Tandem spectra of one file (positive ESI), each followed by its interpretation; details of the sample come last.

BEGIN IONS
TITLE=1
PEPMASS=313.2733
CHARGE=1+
313.2735 45 C19H37O3+ precursor
308.8997 28
276.8749 8
218.8682 25
149.0233 36
137.1327 14 C10H17+
123.1171 34 C9H15+
109.1011 51 C8H13+
97.1012 35 C7H13+
95.0855 100 C7H11+
93.0700 6 C7H9+
91.0543 91 C7H7+
85.1012 34 C6H13+
83.0855 54 C6H11+
81.0698 48 C6H9+
71.0856 60 C5H11+
71.0491 6 C4H7O+
69.0700 27 C5H9+
67.0544 28 C5H7+
57.0702 66 C4H9+
57.0338 7 C3H5O+
55.0546 16 C4H7+
END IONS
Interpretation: The ion is C19H37O3+. Class: Glycerolipids. Estimated probability 1.00. Retention 12 s.

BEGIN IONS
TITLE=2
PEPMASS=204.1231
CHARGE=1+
204.1231 76 C9H18NO4+ precursor
172.1080 4
158.1288 4
147.0030 2
145.0495 23 C6H9O4+ (piece *CC(CC(=O)O)OC(C)=O)
144.1019 4 C7H14NO2+
133.0971 3
116.0706 9
115.0866 2
103.0130 2
88.0869 5
87.9770 3
86.0317 3
85.0284 100 C4H5O2+ acylcarnitine marker
82.9449 3
70.0652 5
60.0810 20 C3H10N+ protonated trimethylamine
END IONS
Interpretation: Acetylcarnitine, C9H18NO4, [M]+, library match (level 2). SMILES CC(=O)OC(CC(=O)O)C[N+](C)(C)C Lipid shorthand: CAR 2:0. Retention 22 s.

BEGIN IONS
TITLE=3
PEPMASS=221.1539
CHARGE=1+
221.1534 59 C14H21O2+ precursor
205.0416 27
203.1790 25
198.9780 18
193.1586 38 C13H21O+
175.1484 25 C13H19+
165.0910 31 C10H13O2+
137.0958 19 C9H13O+
133.1014 26 C10H13+
123.1164 21 C9H15+
121.1011 20 C9H13+
121.0648 20 C8H9O+
119.0856 23 C9H11+
113.9637 26
111.0805 30 C7H11O+
109.1012 55 C8H13+
95.0855 100 C7H11+
83.0854 29 C6H11+
81.0699 77 C6H9+
69.0699 28 C5H9+
67.0543 39 C5H7+
57.0702 43 C4H9+
END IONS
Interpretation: The ion is C14H21O2+. Estimated probability 1.00. Retention 10 s.

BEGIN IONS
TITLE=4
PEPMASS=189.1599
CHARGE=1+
189.1597 98 C9H21N2O2+ precursor
144.1382 3 C8H18NO+
131.0897 6
130.0863 100 C6H12NO2+
120.0031 3
85.0841 3
84.0808 67 C5H10N+
80.9478 6
60.0810 47 C3H10N+ protonated trimethylamine
END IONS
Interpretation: Level 2: Nepsilon,nepsilon,nepsilon-trimethyllysine | C9H20N2O2 | [M+H]+ | C[N+](C)(C)CCCCC(N)C(=O)[O-]. Compound class: Carboxylic acids and derivatives. Retention 16 s.

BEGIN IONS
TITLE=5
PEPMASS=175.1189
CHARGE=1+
175.1189 100 C6H15N4O2+ precursor
159.0962 1
159.0767 1
158.0923 18 C6H12N3O2+
157.1083 4 C6H13N4O+
134.0188 3
130.0974 16 C5H12N3O+
117.0740 2
116.0706 45 C5H10NO2+ (piece *CCCC(N)C(=O)O)
115.0866 2 C5H11N2O+
114.1026 2 C5H12N3+
113.0709 1 C5H9N2O+
112.0869 5 C5H10N3+
72.0808 3 C4H10N+
71.0685 2
70.0652 41 C4H8N+
60.0559 47
END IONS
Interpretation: Neutral formula C6H14N4O2 ([M+H]+); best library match Arginine, SMILES N=C(N)NCCCC(N)C(=O)O. Retention 17 s.

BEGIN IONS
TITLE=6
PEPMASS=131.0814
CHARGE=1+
131.0813 100 C5H11N2O2+ precursor
125.9609 19
122.0192 16
120.0235 6
114.0549 23 C5H8NO2+
113.0709 8 C5H9N2O+
107.9504 13
99.0033 6
97.0076 24
90.0549 44 C3H8NO2+
89.9399 9
89.0597 6 C4H9O2+
86.0964 33
86.0600 18 C4H8NO+
85.0760 71 C4H9N2+
84.0808 11
84.0443 5 C4H6NO+
72.9370 5
72.0808 5 C4H10N+
71.9294 6
70.0652 5 C4H8N+
69.0700 6
END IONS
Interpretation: The ion is C5H11N2O2+. Class: Carboxylic acids and derivatives. Estimated probability 0.99. Retention 4 s.

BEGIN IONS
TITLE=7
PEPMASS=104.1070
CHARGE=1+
104.1069 100 C5H14NO+ precursor
61.0109 1
60.0810 12 C3H10N+ protonated trimethylamine
58.0654 14 C3H8N+ dimethyliminium
56.0498 1 C3H6N+
END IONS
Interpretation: Choline, C[N+](C)(C)CCO; C5H14NO, [M]+. No standard was run. Estimated probability 0.92. Retention 23 s.
Possible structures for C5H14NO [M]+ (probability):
  92% Choline, C[N+](C)(C)CCO
  8% none of these

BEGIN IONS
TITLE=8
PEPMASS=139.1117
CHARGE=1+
139.1117 100 C9H15O+ precursor
129.9789 25
122.0712 11
121.1011 21 C9H13+
121.0284 11
116.9724 55
111.9683 53
111.0804 9 C7H11O+
111.0440 12
98.0716 14
97.0648 46 C6H9O+
95.0855 26 C7H11+
95.0492 10 C6H7O+
93.0698 39 C7H9+
88.9524 14
83.0491 66 C5H7O+
81.0699 20 C6H9+
79.0542 26 C6H7+
70.9418 19
69.0699 22 C5H9+
67.0543 18 C5H7+
55.0546 17 C4H7+
END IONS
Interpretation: The ion is C9H15O+. Estimated probability 1.00. Retention 5 s.
Possible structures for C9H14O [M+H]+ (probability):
  25% 2,4-Nonadienal, CCCCC=CC=CC=O
  75% none of these

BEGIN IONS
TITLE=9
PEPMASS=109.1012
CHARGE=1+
109.1011 92 C8H13+ precursor
107.0855 3
96.0092 3
87.0040 41
86.0064 2
85.0068 4
82.0652 3
81.0699 29 C6H9+
81.0335 4
80.0575 15
80.0500 3
79.0542 9 C6H7+
77.9987 5
69.0700 2
68.0576 5
68.0496 2
67.9350 7
67.0543 100 C5H7+
55.0545 6 C4H7+
END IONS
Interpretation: The ion is C8H13+. Estimated probability 1.00. Retention 3 s.

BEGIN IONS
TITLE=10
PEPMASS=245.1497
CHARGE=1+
245.1502 18 C11H21N2O4+ precursor
223.0489 10
209.0541 3
205.0385 9
201.1234 6 C9H17N2O3+
183.1128 29 C9H15N2O2+
149.0121 4
142.0862 2
141.1022 3
133.0691 5
132.0655 100 C5H10NO3+
124.0757 5 C7H10NO+
123.0916 3
100.0756 6 C5H10NO+
87.0997 3
86.0964 60 C5H12N+
86.0600 6 C4H8NO+
END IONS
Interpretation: Likely formula C11H20N2O4 ([M+H]+, ion C11H21N2O4+). Class: Carboxylic acids and derivatives. Estimated probability 1.00. Retention 35 s.
Possible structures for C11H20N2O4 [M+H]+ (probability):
  21% CC(C)CC(N)C(=O)N1CC(O)CC1C(=O)O
  16% isoleucyl-hydroxyproline, CCC(C)C(N)C(=O)N1CC(O)CC1C(=O)O
  63% none of these

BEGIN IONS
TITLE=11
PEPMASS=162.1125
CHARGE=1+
162.1124 100 C7H16NO3+ precursor
140.0296 1
139.9822 2
139.0293 1
138.0342 1
126.0914 1 C7H12NO+
117.0546 1 C5H9O3+
104.0424 1
103.0390 14 C4H7O3+
102.0914 3 C5H12NO+
99.0439 1 C5H7O2+
85.0284 2 C4H5O2+
84.9597 1
60.0810 12 C3H10N+
END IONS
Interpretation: The ion is C7H16NO3+. Estimated probability 1.00. Retention 24 s.

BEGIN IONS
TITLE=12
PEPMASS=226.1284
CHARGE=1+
192.0948 8
191.0914 100 C8H15O5+
156.9973 4
156.0768 3
149.0808 6 C6H13O4+
133.0333 2
131.0703 27 C6H11O3+
118.0579 3
117.0546 70 C5H9O3+
113.9637 3
110.0712 2
109.1012 2
101.0597 3
95.0855 3
90.9766 5
87.0440 6 C4H7O2+
75.0441 41 C3H7O2+
61.0286 2
57.0338 34 C3H5O+
END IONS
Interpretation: The ion is C8H20NO6+. Class: Glycerolipids. Estimated probability 1.00. Retention 34 s.

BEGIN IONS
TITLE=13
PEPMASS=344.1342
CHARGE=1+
344.1337 11 C15H22NO8+ precursor
326.1232 26 C15H20NO7+
308.1127 31 C15H18NO6+
280.1179 19 C14H18NO5+
231.0838 55
224.0917 49 C11H14NO4+
205.0382 7
183.0846 8
182.0811 100 C9H12NO3+
178.0862 30 C10H12NO2+
166.0582 7
165.0546 84 C9H9O3+
148.0757 7 C9H10NO+
147.0440 12 C9H7O2+
136.0757 40 C8H10NO+
135.0029 11
127.0390 7 C6H7O3+
123.0439 14 C7H7O2+
119.0493 6 C8H7O+
107.0491 7 C7H7O+
97.0284 8 C5H5O2+
85.0284 18 C4H5O2+
END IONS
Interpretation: Likely formula C15H21NO8 ([M+H]+, ion C15H22NO8+). Class: Carboxylic acids and derivatives. Estimated probability 0.96. Retention 33 s.
Possible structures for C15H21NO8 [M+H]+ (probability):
  10% O=C(O)C(Cc1ccc(O)cc1)NC1OC(CO)C(O)C(O)C1O
  8% N-Fructosyl tyrosine, O=C(O)C(Cc1ccc(O)cc1)NCC1(O)OC(CO)C(O)C1O
  8% N-(1-deoxy-fructopyranos-1-yl)-tyrosine betaine, O=C(O)C(Cc1ccc(O)cc1)NCC1(O)OCC(O)C(O)C1O
  5% O=C(O)C(Cc1ccc(O)cc1)NC1(CO)OC(CO)C(O)C1O
  3% O=CC(NC(Cc1ccc(O)cc1)C(=O)O)C(O)C(O)C(O)CO (in silico)
  66% none of these

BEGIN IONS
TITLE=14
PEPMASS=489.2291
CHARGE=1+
489.2303 68 C19H33N6O9+ precursor
471.2202 14 C19H31N6O8+
372.1506 18 C14H22N5O7+
315.1298 29 C12H19N4O6+
289.1505 75 C11H21N4O5+
283.1036 14 C11H15N4O5+
271.1400 33 C11H19N4O4+
258.1085 22 C10H16N3O5+
243.1451 21 C10H19N4O3+
232.1293 19 C9H18N3O4+
201.0870 51 C8H13N2O4+
175.1077 100 C7H15N2O3+
173.0921 60 C7H13N2O3+
172.0716 29 C6H10N3O3+
155.0814 15 C7H11N2O2+
129.1022 27 C6H13N2O+
118.0862 44 C5H12NO2+
116.0706 13 C5H10NO2+
115.0502 17 C4H7N2O2+
102.0550 28 C4H8NO2+
72.0808 42 C4H10N+
70.0652 40 C4H8N+
END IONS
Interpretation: Likely formula C19H32N6O9 ([M+H]+, ion C19H33N6O9+). Class: Polypeptides. Estimated probability 0.99. Retention 37 s.

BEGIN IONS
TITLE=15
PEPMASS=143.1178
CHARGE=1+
143.1178 100 C7H15N2O+ precursor
131.9743 1
126.1153 1
126.0912 1
126.0549 2
114.0913 3 C6H12NO+
113.9636 2
102.0550 1
98.0964 18 C6H12N+
98.0600 3 C5H8NO+
96.0807 2 C6H10N+
85.0840 1
85.0283 5
84.9596 2
84.0807 24 C5H10N+
84.0443 1
74.0600 1 C3H8NO+
72.9371 1
70.0652 2 C4H8N+
68.0494 1
60.0446 1 C2H6NO+
55.0545 1
END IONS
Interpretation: The ion is C7H15N2O+. Estimated probability 0.96. Retention 26 s.
Possible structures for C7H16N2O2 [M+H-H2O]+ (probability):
  22% N-Methyllysine, CNCCCCC(N)C(=O)O
  78% none of these

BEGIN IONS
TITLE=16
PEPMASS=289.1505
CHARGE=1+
289.1511 9 C11H21N4O5+ precursor
271.1400 21 C11H19N4O4+
243.1449 13 C10H19N4O3+
242.1133 8 C10H16N3O4+
232.1288 8 C9H18N3O4+
231.0838 31
176.1112 8
176.0659 4 C5H10N3O4+
175.1076 100 C7H15N2O3+
174.0384 3
172.0715 31 C6H10N3O3+
157.0971 10 C7H13N2O2+
130.1059 3
129.1022 58 C6H13N2O+
127.0502 18 C5H7N2O2+
118.0862 55 C5H12NO2+
115.0502 38 C4H7N2O2+
114.0627 4
113.0583 8
87.0552 19 C3H7N2O+
80.9478 4
72.0808 47 C4H10N+
END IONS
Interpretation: Likely formula C11H20N4O5 ([M+H]+, ion C11H21N4O5+). Class: Polypeptides. Estimated probability 0.98. Retention 32 s.
Possible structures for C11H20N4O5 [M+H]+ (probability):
  22% CC(C)C(NC(=O)CNC(=O)CNC(=O)CN)C(=O)O (in silico)
  78% none of these

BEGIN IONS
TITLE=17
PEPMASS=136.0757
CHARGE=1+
136.0757 100 C8H10NO+ precursor
120.0524 5
119.0491 59 C8H7O+
118.0652 4 C8H8N+
109.0648 2
92.0575 5
91.0542 70 C7H7+
END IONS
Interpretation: The ion is C8H10NO+. Possibly formed in the source. Estimated probability 1.00. Retention 27 s.

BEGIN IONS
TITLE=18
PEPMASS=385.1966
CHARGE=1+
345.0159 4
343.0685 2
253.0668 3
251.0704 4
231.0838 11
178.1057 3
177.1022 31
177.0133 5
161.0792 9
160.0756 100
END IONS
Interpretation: Unknown. Retention 37 s.

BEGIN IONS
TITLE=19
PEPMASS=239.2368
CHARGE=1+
222.0859 12
220.0885 34
209.0541 11
207.0571 31
181.0589 8
179.0618 24
127.0122 9
125.0151 32
123.1167 17 C9H15+
109.1012 48 C8H13+
97.1011 24 C7H13+
95.0855 100 C7H11+
85.1011 38 C6H13+
85.0648 8 C5H9O+
83.0855 46 C6H11+
81.0699 73 C6H9+
71.0856 71 C5H11+
69.0699 37 C5H9+
67.0543 45 C5H7+
57.0702 90 C4H9+
57.0338 10 C3H5O+
55.0545 14 C4H7+
END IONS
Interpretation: The ion is C16H31O+. Estimated probability 1.00. Retention 5 s.

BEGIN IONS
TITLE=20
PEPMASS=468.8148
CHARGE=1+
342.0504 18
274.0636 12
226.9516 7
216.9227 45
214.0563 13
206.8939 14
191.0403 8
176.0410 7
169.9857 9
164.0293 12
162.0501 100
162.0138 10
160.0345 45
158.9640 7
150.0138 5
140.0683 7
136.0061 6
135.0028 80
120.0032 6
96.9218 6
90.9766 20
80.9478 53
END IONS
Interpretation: No annotation. Retention 19 s.

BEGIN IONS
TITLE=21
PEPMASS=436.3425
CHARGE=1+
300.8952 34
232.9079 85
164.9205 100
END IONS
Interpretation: No confident match or formula. Retention 14 s.

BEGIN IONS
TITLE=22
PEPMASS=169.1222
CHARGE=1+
169.1219 33 C10H17O2+ precursor
151.1117 22 C10H15O+
146.9614 29
139.1117 20 C9H15O+
133.1012 22 C10H13+
128.9508 23
125.0960 23 C8H13O+
123.1167 25 C9H15+
123.0805 20 C8H11O+
109.1012 47 C8H13+
107.0855 28 C8H11+
99.0804 20 C6H11O+
95.0855 82 C7H11+
85.0648 24 C5H9O+
85.0284 22 C4H5O2+
81.0699 100 C6H9+
71.0855 24 C5H11+
71.0492 21 C4H7O+
69.0699 24 C5H9+
67.0543 68 C5H7+
57.0338 31 C3H5O+
56.9651 24
END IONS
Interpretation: The ion is C10H17O2+. Estimated probability 1.00. Retention 4 s.

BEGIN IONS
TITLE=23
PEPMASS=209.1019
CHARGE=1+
191.0913 20 C8H15O5+
149.0808 3
131.0702 21 C6H11O3+
118.0579 5
117.0545 100 C5H9O3+
101.0597 2
87.0440 5 C4H7O2+
75.0441 49 C3H7O2+
61.0286 5 C2H5O2+
57.0338 63 C3H5O+
END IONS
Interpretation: Likely formula C8H16O6 ([M+H]+, ion C8H17O6+). Class: Glycerolipids. Estimated probability 0.99. Retention 36 s.

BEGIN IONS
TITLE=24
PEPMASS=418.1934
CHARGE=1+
418.1928 29 C16H28N5O8+ precursor
400.1822 19 C16H26N5O7+
382.1715 16 C16H24N5O6+
354.1769 40 C15H24N5O5+
301.1141 15 C11H17N4O6+
283.1036 45 C11H15N4O5+
255.1086 34 C10H15N4O4+
244.0925 10 C9H14N3O5+
238.0820 30 C10H12N3O4+
232.1291 34 C9H18N3O4+
226.0821 17 C9H12N3O4+
198.0873 49 C8H12N3O3+
187.0713 9 C7H11N2O4+
181.0606 13 C8H9N2O3+
175.1077 63 C7H15N2O3+
169.0607 58 C7H9N2O3+
133.0607 11 C4H9N2O3+
129.1022 36 C6H13N2O+
118.0862 89 C5H12NO2+
115.0502 17 C4H7N2O2+
102.0550 11 C4H8NO2+
72.0808 100 C4H10N+
END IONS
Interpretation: Likely formula C16H27N5O8 ([M+H]+, ion C16H28N5O8+). Class: Polypeptides. Estimated probability 1.00. Retention 34 s.
Possible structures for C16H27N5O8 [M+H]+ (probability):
  21% CC(C)C(NC(=O)CNC(=O)CNC(=O)CNC(=O)C(N)CCC(=O)O)C(=O)O (in silico)
  79% none of these

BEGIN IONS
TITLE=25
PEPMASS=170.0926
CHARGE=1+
170.0930 59 C7H12N3O2+ precursor
152.0319 9
151.0478 18
146.9613 5
130.0498 3
128.9507 5
128.0233 3
125.0901 6
125.0709 10 C6H9N2O+
124.0869 100 C6H10N3+
109.0760 15 C6H9N2+
97.0761 2 C5H9N2+
96.0682 2
95.0855 2
89.0709 10 C3H9N2O+
81.0699 2
72.0444 5 C3H6NO+
END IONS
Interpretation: Formula C7H11N3O2, ion [M+H]+. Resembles 1-Methyl-L-histidine (Cn1cnc(CC(N)C(=O)O)c1) but not peak for peak; possibly an isomer. The spectrum does not separate it from 3-methylhistidine (Cn1cncc1CC(N)C(=O)O). Retention 23 s.

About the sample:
Sample origin: Baboon
MS platform: Q Exactive
Preparation in this study: Polar C18 column, positive polarity, Q Exactive Plus, data-dependent MS2.
Study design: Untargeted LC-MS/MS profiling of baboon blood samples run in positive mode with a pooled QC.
Sample metadata: material: blood; method: Polar C18, positive polarity, Q Exactive Plus, ddMS2
Data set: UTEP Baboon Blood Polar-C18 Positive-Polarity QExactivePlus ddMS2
